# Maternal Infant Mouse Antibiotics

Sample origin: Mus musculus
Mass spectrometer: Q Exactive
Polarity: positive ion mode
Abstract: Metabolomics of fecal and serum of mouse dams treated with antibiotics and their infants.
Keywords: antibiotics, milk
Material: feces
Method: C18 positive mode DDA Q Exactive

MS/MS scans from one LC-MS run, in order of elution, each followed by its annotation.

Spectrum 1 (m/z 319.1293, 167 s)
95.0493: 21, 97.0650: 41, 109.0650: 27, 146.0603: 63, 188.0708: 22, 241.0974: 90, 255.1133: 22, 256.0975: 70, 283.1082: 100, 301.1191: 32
Likely formula C16H18N2O5 ([M+H]+, ion C16H19N2O5+).
Peak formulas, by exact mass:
- 95.0493: C6H7O+
- 97.0650: C6H9O+
- 109.0650: C7H9O+
- 146.0603: C9H8NO+ (C7H11NO4 lost)
- 188.0708: C11H10NO2+ (C5H9NO3 lost)
- 241.0974: C14H13N2O2+ (C2H6O3 lost)
- 255.1133: C15H15N2O2+ (CH2O2 + H2O lost)
- 256.0975: C15H14NO3+ (CH5NO2 lost)
- 283.1082: C16H15N2O3+ (2 H2O lost)
- 301.1191: C16H17N2O4+ (H2O lost)
Candidates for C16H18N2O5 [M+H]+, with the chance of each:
- C=CC1=C(C)C(=CC2=C(C)C(O)(CCC(=O)O)C(=O)N2)NC1=O (in silico) 0.04
- CC12CCC(C(=O)Nc3ccccc3[N+](=O)[O-])(OC1=O)C2(C)C 0.04
- COC(=O)CCC(=O)NC(Cc1c[nH]c2ccccc12)C(=O)O 0.04
- not listed 0.88

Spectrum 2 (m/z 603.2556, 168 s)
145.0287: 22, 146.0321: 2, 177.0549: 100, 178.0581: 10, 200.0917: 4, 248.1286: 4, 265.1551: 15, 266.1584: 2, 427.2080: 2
Ion formula C30H39N2O11+; adduct and structure open.
Peak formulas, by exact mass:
- 145.0287: C9H5O2+
- 177.0549: C10H9O3+
- 265.1551: C14H21N2O3+

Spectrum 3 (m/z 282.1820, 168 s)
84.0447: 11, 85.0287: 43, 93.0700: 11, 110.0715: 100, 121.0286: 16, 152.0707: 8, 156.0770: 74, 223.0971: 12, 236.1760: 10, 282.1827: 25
C14H23N3O3, [M+H]+: CCCCCCCC(=O)NC(Cc1c[nH]cn1)C(=O)O or an isomer (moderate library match).
Peak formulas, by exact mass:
- 84.0447: C4H6NO+ (C10H18N2O2 lost)
- 93.0700: C7H9+ (C7H15N3O3 lost)
- 110.0715: C5H8N3+ (C9H16O3 lost)
- 156.0770: C6H10N3O2+ (C8H14O lost)
- 236.1760: C13H22N3O+ (CH2O2 lost)
- 282.1827: C14H24N3O3+ precursor

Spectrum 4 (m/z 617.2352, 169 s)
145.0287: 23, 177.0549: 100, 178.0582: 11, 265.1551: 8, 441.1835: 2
Ion formula C30H37N2O12+; adduct and structure open.
Peak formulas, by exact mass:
- 145.0287: C9H5O2+
- 177.0549: C10H9O3+
- 265.1551: C14H21N2O3+

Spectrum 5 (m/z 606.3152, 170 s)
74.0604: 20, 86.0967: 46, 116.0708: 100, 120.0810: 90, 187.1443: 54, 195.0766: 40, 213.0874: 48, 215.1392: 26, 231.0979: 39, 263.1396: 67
Likely formula C29H43N5O9 ([M+H]+, ion C29H44N5O9+).
Peak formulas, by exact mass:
- 74.0604: C3H8NO+
- 86.0967: C5H12N+
- 116.0708: C5H10NO2+
- 120.0810: C8H10N+
- 187.1443: C9H19N2O2+
- 195.0766: C9H11N2O3+
- 213.0874: C9H13N2O4+
- 215.1392: C10H19N2O3+
- 231.0979: C9H15N2O5+
- 263.1396: C14H19N2O3+
Candidates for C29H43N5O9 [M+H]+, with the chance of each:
- CC(C)CC(NC(=O)C(NC(=O)CCC(N)C(=O)O)C(C)O)C(=O)NC(Cc1ccccc1)C(=O)N1CCCC1C(=O)O (in silico) 0.11
- CC(C)CC(NC(=O)C(NC(=O)C(N)CCC(=O)O)C(C)O)C(=O)NC(Cc1ccccc1)C(=O)N1CCCC1C(=O)O (in silico) 0.06
- not listed 0.83

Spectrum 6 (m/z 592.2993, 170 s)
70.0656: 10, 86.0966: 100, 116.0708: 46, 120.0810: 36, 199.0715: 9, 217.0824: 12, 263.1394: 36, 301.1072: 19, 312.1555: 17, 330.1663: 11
Likely formula C28H41N5O9 ([M+H]+, ion C28H42N5O9+).
Peak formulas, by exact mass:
- 70.0656: C4H8N+
- 86.0966: C5H12N+
- 116.0708: C5H10NO2+
- 120.0810: C8H10N+
- 199.0715: C8H11N2O4+
- 217.0824: C8H13N2O5+
- 263.1394: C14H19N2O3+
- 301.1072: C17H17O5+
- 312.1555: C14H22N3O5+
- 330.1663: C14H24N3O6+
Candidates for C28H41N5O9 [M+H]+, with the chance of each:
- CCC(C)C(NC(=O)C(NC(=O)C(N)CC(=O)O)C(C)O)C(=O)NC(Cc1ccccc1)C(=O)N1CCCC1C(=O)O (in silico) 0.15
- not listed 0.85

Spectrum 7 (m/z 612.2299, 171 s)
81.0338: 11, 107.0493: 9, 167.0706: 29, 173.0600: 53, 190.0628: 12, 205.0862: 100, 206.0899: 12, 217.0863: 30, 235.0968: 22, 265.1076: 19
Likely formula C28H34O14 ([M+NH4]+, ion C28H38NO14+).
Peak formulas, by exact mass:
- 81.0338: C5H5O+
- 107.0493: C7H7O+
- 167.0706: C9H11O3+
- 173.0600: C11H9O2+
- 190.0628: C11H10O3+•
- 205.0862: C12H13O3+
- 217.0863: C13H13O3+
- 235.0968: C13H15O4+
- 265.1076: C14H17O5+
Candidates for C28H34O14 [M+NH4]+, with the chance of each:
- COc1cc(C2OCC3C(c4cc(OC)c(OC5OC(C(=O)O)C(O)C(O)C5O)c(OC)c4)OCC23)cc(OC)c1O (in silico) 0.10
- not listed 0.90

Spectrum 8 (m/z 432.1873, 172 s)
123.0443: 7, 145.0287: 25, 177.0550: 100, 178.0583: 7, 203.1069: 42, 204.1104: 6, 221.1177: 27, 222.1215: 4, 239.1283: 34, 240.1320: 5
Likely formula C19H26O10 ([M+NH4]+, ion C19H30NO10+).
Peak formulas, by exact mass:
- 123.0443: C7H7O2+
- 145.0287: C9H5O2+
- 177.0550: C10H9O3+
- 203.1069: C13H15O2+
- 221.1177: C13H17O3+
- 239.1283: C13H19O4+ (C6H11NO6 lost)

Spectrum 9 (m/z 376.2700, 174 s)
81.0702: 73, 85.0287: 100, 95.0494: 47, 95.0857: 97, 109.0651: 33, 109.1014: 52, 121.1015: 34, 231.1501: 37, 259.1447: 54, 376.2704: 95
[M+H]+ of CAR 12:0;O2, C19H37NO6 (rule-based lipid annotation).
Peak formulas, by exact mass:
- 81.0702: C6H9+
- 85.0287: C4H5O2+
- 95.0494: C6H7O+
- 95.0857: C7H11+
- 109.0651: C7H9O+
- 109.1014: C8H13+
- 121.1015: C9H13+
- 376.2704: C19H38NO6+ precursor

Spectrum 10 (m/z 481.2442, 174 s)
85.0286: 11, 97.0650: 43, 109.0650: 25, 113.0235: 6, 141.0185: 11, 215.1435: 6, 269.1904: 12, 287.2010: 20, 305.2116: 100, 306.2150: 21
Likely formula C25H36O9 ([M+H]+, ion C25H37O9+).
Peak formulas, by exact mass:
- 85.0286: C4H5O2+
- 97.0650: C6H9O+
- 109.0650: C7H9O+
- 113.0235: C5H5O3+
- 141.0185: C6H5O4+
- 215.1435: C15H19O+
- 269.1904: C19H25O+
- 287.2010: C19H27O2+ (C6H10O7 lost)
- 305.2116: C19H29O3+ (C6H8O6 lost)
Candidates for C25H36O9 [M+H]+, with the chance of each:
- CC12CCC(=O)C=C1CCC1C2CCC2(C)C1CC(O)C2OC1OC(C(=O)O)C(O)C(O)C1O (in silico) 0.05
- CC12CCC(=O)C=C1CCC1C2CCC2(C)C(O)C(OC3OC(C(=O)O)C(O)C(O)C3O)CC12 (in silico) 0.05
- not listed 0.90

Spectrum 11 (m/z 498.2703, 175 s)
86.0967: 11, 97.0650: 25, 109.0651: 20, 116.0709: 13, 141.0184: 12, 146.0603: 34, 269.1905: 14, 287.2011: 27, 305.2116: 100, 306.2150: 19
Ion formula C25H40NO9+; adduct and structure open.
Peak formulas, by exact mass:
- 97.0650: C6H9O+
- 109.0651: C7H9O+
- 141.0184: C6H5O4+
- 269.1905: C19H25O+
- 287.2011: C19H27O2+
- 305.2116: C19H29O3+ (C6H11NO6 lost)

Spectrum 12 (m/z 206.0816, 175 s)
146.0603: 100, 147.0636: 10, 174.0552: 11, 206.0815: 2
Likely formula C11H11NO3 ([M+H]+, ion C11H12NO3+).
Peak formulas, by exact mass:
- 146.0603: C9H8NO+ (C2H4O2 lost)
- 174.0552: C10H8NO2+ (CH4O lost)
- 206.0815: C11H12NO3+ precursor
Candidates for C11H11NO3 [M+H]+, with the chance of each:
- Methyl oxindole-3-acetate, COC(=O)CC1C(=O)Nc2ccccc21 0.40
- not listed 0.60
